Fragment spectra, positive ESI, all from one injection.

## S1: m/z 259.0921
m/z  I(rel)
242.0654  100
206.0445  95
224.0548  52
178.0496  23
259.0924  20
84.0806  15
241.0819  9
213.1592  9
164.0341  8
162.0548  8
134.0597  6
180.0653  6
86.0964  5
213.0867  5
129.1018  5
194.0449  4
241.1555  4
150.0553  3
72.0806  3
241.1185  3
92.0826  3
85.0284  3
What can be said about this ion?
The ion is C10H15N2O6+. Retention 436 s.
Peak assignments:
  84.0806 C5H10N+
  86.0964 C5H12N+
  129.1018 C6H13N2O+
  134.0597 C8H8NO+
  162.0548 C9H8NO2+ (loss of CH7NO4)
  164.0341 C8H6NO3+ (loss of C2H9NO3)
  178.0496 C9H8NO3+ (loss of CH7NO3)
  180.0653 C9H10NO3+ (loss of CH5NO3)
  194.0449 C9H8NO4+ (loss of CH7NO2)
  206.0445 C10H8NO4+ (loss of 2 H2O + NH3)
  213.0867 C9H13N2O4+ (loss of CH2O2)
  224.0548 C10H10NO5+ (loss of H2O + NH3)
  241.0819 C10H13N2O5+ (loss of H2O)
  242.0654 C10H12NO6+ (loss of NH3)
  259.0924 C10H15N2O6+ (precursor)
Chance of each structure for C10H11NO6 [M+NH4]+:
  O=C(O)c1cccc(O)c1NC(CO)C(=O)O (in silico), p=16%
  something else, p=84%

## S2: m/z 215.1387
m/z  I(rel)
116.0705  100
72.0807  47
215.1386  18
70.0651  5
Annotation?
The ion is C10H19N2O3+. Class: Carboxylic acids and derivatives. May be an in-source fragment. Retention 437 s.
Peak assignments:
  70.0651 C4H8N+
  72.0807 C4H10N+
  116.0705 C5H10NO2+ (loss of C5H9NO)
  215.1386 C10H19N2O3+ (precursor)

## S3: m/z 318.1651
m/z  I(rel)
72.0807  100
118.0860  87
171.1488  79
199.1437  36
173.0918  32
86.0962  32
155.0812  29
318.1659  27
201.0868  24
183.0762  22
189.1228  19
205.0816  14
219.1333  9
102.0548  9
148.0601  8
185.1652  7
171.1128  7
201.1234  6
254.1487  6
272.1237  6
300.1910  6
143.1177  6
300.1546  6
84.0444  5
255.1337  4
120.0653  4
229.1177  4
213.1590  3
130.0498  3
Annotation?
Likely formula C13H23N3O6 ([M+H]+, ion C13H24N3O6+). Retention 438 s.
Peak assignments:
  72.0807 C4H10N+
  84.0444 C4H6NO+
  86.0962 C5H12N+
  102.0548 C4H8NO2+
  118.0860 C5H12NO2+
  120.0653 C4H10NO3+
  143.1177 C7H15N2O+
  148.0601 C5H10NO4+
  155.0812 C7H11N2O2+
  171.1128 C8H15N2O2+
  171.1488 C9H19N2O+
  173.0918 C7H13N2O3+
  183.0762 C8H11N2O3+
  185.1652 C10H21N2O+
  189.1228 C8H17N2O3+
  199.1437 C10H19N2O2+
  201.0868 C8H13N2O4+
  201.1234 C9H17N2O3+
  205.0816 C7H13N2O5+
  219.1333 C9H19N2O4+ (loss of C4H5NO2)
  254.1487 C12H20N3O3+ (loss of CH2O2 + H2O)
  255.1337 C12H19N2O4+ (loss of CH5NO2)
  272.1237 C11H18N3O5+ (loss of C2H6O)
  300.1546 C13H22N3O5+ (loss of H2O)
  318.1659 C13H24N3O6+ (precursor)
Chance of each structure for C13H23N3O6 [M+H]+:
  Ala-Val-Glu, CC(N)C(=O)NC(C(=O)NC(CCC(=O)O)C(=O)O)C(C)C, p=8%
  Val-Ala-Glu, CC(NC(=O)C(N)C(C)C)C(=O)NC(CCC(=O)O)C(=O)O, p=7%
  Gly-Ile-Glu, CCC(C)C(NC(=O)CN)C(=O)NC(CCC(=O)O)C(=O)O, p=3%
  something else, p=82%

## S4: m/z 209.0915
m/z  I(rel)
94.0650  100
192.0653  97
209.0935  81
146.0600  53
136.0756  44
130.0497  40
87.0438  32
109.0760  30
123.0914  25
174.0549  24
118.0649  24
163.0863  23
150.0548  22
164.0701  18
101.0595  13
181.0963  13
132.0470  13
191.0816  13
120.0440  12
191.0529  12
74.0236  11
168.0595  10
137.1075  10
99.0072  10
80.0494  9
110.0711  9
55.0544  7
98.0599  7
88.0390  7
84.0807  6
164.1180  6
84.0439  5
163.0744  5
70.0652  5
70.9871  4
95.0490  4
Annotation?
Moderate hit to Kynurenine, Nc1ccccc1C(=O)CC(N)C(=O)O; C10H12N2O3 as [M+H]+. The formula is firmer than the structure. Belongs to Organic oxygen compounds / Organooxygen compounds. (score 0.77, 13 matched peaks). Retention 438 s.
Peak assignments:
  74.0236 C2H4NO2+
  88.0390 C3H6NO2+
  94.0650 C6H8N+
  99.0072 C4H3O3+
  118.0649 C8H8N+ (loss of C2H5NO3)
  120.0440 C7H6NO+ (loss of C3H7NO2)
  136.0756 C8H10NO+ (loss of C2H3NO2)
  146.0600 C9H8NO+ (loss of CH5NO2)
  150.0548 C8H8NO2+ (loss of C2H5NO)
  163.0863 C9H11N2O+ (loss of CH2O2)
  164.0701 C9H10NO2+ (loss of CH3NO)
  174.0549 C10H8NO2+ (loss of H2O + NH3)
  192.0653 C10H10NO3+ (loss of NH3)
  209.0935 C10H13N2O3+ (precursor)

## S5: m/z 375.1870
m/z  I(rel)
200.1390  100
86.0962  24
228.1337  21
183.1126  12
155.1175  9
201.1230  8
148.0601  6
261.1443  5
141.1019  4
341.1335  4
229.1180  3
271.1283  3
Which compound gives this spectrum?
Likely formula C15H26N4O7 ([M+H]+, ion C15H27N4O7+). Retention 439 s.
Peak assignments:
  86.0962 C5H12N+
  141.1019 C7H13N2O+
  148.0601 C5H10NO4+
  155.1175 C8H15N2O+
  183.1126 C9H15N2O2+
  200.1390 C9H18N3O2+
  201.1230 C9H17N2O3+
  228.1337 C10H18N3O3+
  261.1443 C11H21N2O5+

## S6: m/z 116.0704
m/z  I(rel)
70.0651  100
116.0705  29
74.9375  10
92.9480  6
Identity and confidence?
The ion is C5H10NO2+. Class: Carboxylic acids and derivatives. May be an in-source fragment. Retention 441 s.
Peak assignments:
  70.0651 C4H8N+ (loss of CH2O2)
  116.0705 C5H10NO2+ (precursor)

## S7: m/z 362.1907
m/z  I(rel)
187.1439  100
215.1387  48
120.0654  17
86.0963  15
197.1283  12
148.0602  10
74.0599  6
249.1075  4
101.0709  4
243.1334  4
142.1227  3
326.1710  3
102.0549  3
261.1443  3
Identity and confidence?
Likely formula C15H27N3O7 ([M+H]+, ion C15H28N3O7+). Class: Polypeptides. Retention 441 s.
Peak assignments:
  74.0599 C3H8NO+
  86.0963 C5H12N+
  101.0709 C4H9N2O+
  120.0654 C4H10NO3+
  148.0602 C5H10NO4+
  187.1439 C9H19N2O2+
  197.1283 C10H17N2O2+
  215.1387 C10H19N2O3+
  249.1075 C9H17N2O6+
Chance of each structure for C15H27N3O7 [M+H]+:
  Leu-Thr-Glu, CC(C)CC(N)C(=O)NC(C(=O)NC(CCC(=O)O)C(=O)O)C(C)O, p=12%
  Ile-Thr-Glu, CCC(C)C(N)C(=O)NC(C(=O)NC(CCC(=O)O)C(=O)O)C(C)O, p=9%
  something else, p=79%

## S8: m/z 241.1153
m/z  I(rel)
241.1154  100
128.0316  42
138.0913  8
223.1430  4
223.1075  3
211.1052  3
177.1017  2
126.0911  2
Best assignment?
Likely formula C9H18N2O4 ([M+Na]+, ion C9H18N2NaO4+). Class: Carboxylic acids and derivatives. Retention 443 s.
Peak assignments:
  126.0911 C7H12NO+
  128.0316 C3H7NNaO3+
  138.0913 C8H12NO+
  211.1052 C8H16N2NaO3+ (loss of CH2O)
  241.1154 C9H18N2NaO4+ (precursor)
Chance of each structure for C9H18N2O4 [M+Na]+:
  Serylleucine, CC(C)CC(NC(=O)C(N)CO)C(=O)O, p=4%
  Ser-Ile, CCC(C)C(NC(=O)C(N)CO)C(=O)O, p=3%
  CCC(C)C(N)C(=O)OC(=O)C(N)CO, p=3%
  something else, p=90%

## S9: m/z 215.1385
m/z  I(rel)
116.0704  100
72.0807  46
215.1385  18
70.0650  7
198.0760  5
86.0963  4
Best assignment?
[M+H]+ of Valylproline (C10H18N2O3); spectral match. CC(C)C(N)C(=O)N1CCCC1C(=O)O. Class: Carboxylic acids and derivatives. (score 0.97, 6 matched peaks) Co-elutes with S7, which gives this ion as a fragment: possibly formed in the source. Retention 444 s.
Peak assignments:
  70.0650 C4H8N+ pyrrolinium (proline/pyrrolidine immonium)
  72.0807 C4H10N+ valine immonium
  86.0963 C5H12N+
  116.0704 C5H10NO2+ (loss of C5H9NO)
  215.1385 C10H19N2O3+ (precursor)

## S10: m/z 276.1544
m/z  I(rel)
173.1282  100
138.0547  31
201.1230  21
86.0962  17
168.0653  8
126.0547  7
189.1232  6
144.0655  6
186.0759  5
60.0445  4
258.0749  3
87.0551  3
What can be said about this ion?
Likely formula C11H21N3O5 ([M+H]+, ion C11H22N3O5+). Retention 444 s.
Peak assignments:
  86.0962 C5H12N+
  126.0547 C6H8NO2+
  138.0547 C7H8NO2+
  144.0655 C6H10NO3+
  168.0653 C8H10NO3+
  173.1282 C8H17N2O2+
  186.0759 C8H12NO4+ (loss of C3H10N2O)
  189.1232 C8H17N2O3+ (loss of C3H5NO2)
  201.1230 C9H17N2O3+ (loss of C2H5NO2)

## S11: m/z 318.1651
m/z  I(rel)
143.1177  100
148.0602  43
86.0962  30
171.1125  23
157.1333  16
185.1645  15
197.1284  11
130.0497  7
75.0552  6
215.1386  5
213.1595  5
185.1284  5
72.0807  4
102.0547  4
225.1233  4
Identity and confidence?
Likely formula C13H23N3O6 ([M+H]+, ion C13H24N3O6+). Retention 445 s.
Peak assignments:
  72.0807 C4H10N+
  75.0552 C2H7N2O+
  86.0962 C5H12N+
  102.0547 C4H8NO2+
  130.0497 C5H8NO3+
  143.1177 C7H15N2O+
  148.0602 C5H10NO4+
  157.1333 C8H17N2O+
  171.1125 C8H15N2O2+
  185.1284 C9H17N2O2+
  185.1645 C10H21N2O+
  197.1284 C10H17N2O2+
  213.1595 C11H21N2O2+
  215.1386 C10H19N2O3+

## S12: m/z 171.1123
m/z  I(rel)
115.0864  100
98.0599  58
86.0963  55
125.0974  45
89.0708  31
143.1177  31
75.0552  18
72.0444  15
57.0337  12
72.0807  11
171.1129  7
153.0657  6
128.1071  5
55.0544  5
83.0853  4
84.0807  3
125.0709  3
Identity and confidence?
The ion is C8H15N2O2+. May be an in-source fragment. Retention 446 s.
Peak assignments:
  55.0544 C4H7+
  57.0337 C3H5O+
  72.0444 C3H6NO+ (loss of C5H9NO)
  72.0807 C4H10N+ (loss of C4H5NO2)
  75.0552 C2H7N2O+ (loss of C6H8O)
  86.0963 C5H12N+ (loss of C3H3NO2)
  89.0708 C3H9N2O+ (loss of C5H6O)
  98.0599 C5H8NO+ (loss of C3H7NO)
  115.0864 C5H11N2O+ (loss of C3H4O)
  128.1071 C7H14NO+ (loss of HNCO)
  143.1177 C7H15N2O+ (loss of CO)
  171.1129 C8H15N2O2+ (precursor)

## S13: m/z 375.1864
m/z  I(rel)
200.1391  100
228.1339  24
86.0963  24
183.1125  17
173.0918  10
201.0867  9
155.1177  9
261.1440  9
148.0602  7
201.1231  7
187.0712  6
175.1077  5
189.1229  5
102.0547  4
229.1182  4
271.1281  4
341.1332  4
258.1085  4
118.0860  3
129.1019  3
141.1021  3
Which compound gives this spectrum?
Likely formula C15H26N4O7 ([M+H]+, ion C15H27N4O7+). Retention 448 s.
Peak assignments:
  86.0963 C5H12N+
  102.0547 C4H8NO2+
  148.0602 C5H10NO4+
  155.1177 C8H15N2O+
  173.0918 C7H13N2O3+
  175.1077 C7H15N2O3+
  183.1125 C9H15N2O2+
  187.0712 C7H11N2O4+
  189.1229 C8H17N2O3+
  200.1391 C9H18N3O2+
  201.0867 C8H13N2O4+
  201.1231 C9H17N2O3+
  228.1339 C10H18N3O3+
  229.1182 C10H17N2O4+
  261.1440 C11H21N2O5+
  271.1281 C12H19N2O5+

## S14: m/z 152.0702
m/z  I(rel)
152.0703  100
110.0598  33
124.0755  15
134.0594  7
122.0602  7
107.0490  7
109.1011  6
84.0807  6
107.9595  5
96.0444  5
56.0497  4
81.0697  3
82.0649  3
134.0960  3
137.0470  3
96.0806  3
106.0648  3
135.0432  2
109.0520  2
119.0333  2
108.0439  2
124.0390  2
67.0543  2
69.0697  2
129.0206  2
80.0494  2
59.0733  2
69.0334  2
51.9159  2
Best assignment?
The ion is C8H10NO2+. Retention 448 s.
Peak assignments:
  56.0497 C3H6N+ (loss of C5H4O2)
  67.0543 C5H7+ (loss of C3H3NO2)
  69.0334 C4H5O+ (loss of C4H5NO)
  69.0697 C5H9+ (loss of C3HNO2)
  80.0494 C5H6N+ (loss of C3H4O2)
  81.0697 C6H9+ (loss of C2HNO2)
  82.0649 C5H8N+ (loss of C3H2O2)
  96.0444 C5H6NO+ (loss of C3H4O)
  96.0806 C6H10N+ (loss of C2O2)
  106.0648 C7H8N+ (loss of CH2O2)
  107.0490 C7H7O+ (loss of CH3NO)
  108.0439 C6H6NO+ (loss of C2H4O)
  110.0598 C6H8NO+ (loss of C2H2O)
  122.0602 C7H8NO+ (loss of CH2O)
  124.0390 C6H6NO2+ (loss of C2H4)
  124.0755 C7H10NO+ (loss of CO)
  134.0594 C8H8NO+ (loss of H2O)
  135.0432 C8H7O2+ (loss of NH3)
  152.0703 C8H10NO2+ (precursor)

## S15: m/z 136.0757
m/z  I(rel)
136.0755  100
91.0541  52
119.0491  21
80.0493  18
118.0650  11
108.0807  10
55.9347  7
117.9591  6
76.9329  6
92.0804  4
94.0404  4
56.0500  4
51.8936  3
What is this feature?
The ion is C8H10NO+. Retention 448 s.
Peak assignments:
  56.0500 C3H6N+ (loss of C5H4O)
  80.0493 C5H6N+ (loss of C3H4O)
  91.0541 C7H7+ (loss of CH3NO)
  108.0807 C7H10N+ (loss of CO)
  118.0650 C8H8N+ (loss of H2O)
  119.0491 C8H7O+ (loss of NH3)
  136.0755 C8H10NO+ (precursor)

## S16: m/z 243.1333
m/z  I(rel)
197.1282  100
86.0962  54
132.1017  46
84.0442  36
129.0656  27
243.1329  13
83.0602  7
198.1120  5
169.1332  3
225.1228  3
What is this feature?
The ion is C11H19N2O4+. Class: Carboxylic acids and derivatives. Retention 448 s.
Peak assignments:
  83.0602 C4H7N2+
  84.0442 C4H6NO+
  86.0962 C5H12N+
  129.0656 C5H9N2O2+
  132.1017 C6H14NO2+
  197.1282 C10H17N2O2+ (loss of CH2O2)
  198.1120 C10H16NO3+ (loss of CH3NO)
  243.1329 C11H19N2O4+ (precursor)

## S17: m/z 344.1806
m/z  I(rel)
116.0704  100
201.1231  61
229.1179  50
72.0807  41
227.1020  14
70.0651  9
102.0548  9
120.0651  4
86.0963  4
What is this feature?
Likely formula C15H25N3O6 ([M+H]+, ion C15H26N3O6+). Class: Carboxylic acids and derivatives. Retention 448 s.
Peak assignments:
  70.0651 C4H8N+
  72.0807 C4H10N+
  102.0548 C4H8NO2+
  116.0704 C5H10NO2+
  201.1231 C9H17N2O3+
  227.1020 C10H15N2O4+
  229.1179 C10H17N2O4+
Chance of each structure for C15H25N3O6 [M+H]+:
  Val-Glu-Pro, CC(C)C(N)C(=O)NC(CCC(=O)O)C(=O)N1CCCC1C(=O)O, p=38%
  Glu-Val-Pro, CC(C)C(NC(=O)C(N)CCC(=O)O)C(=O)N1CCCC1C(=O)O, p=11%
  something else, p=51%

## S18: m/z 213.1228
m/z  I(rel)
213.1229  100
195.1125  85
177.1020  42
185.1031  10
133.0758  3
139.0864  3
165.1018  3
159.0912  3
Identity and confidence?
Likely formula C10H16N2O3 ([M+H]+, ion C10H17N2O3+). Class: Diazines. Retention 449 s.
Peak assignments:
  177.1020 C10H13N2O+ (loss of 2 H2O)
  195.1125 C10H15N2O2+ (loss of H2O)
  213.1229 C10H17N2O3+ (precursor)
Chance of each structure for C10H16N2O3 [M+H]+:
  OCCc1cnc(CCO)c(CCO)n1 (in silico), p=15%
  CC(O)c1nc(CCO)cnc1CCO (in silico), p=3%
  something else, p=82%

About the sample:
Species: Homo sapiens
Sample: material: stool; extract: wet; method: LC-MS/MS positive, data-dependent MS2 setting IE2; treatment: omnivore diet
Dataset: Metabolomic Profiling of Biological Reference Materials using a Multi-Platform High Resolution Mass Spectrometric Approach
Tags: Metabolomics, Biofluid
Repository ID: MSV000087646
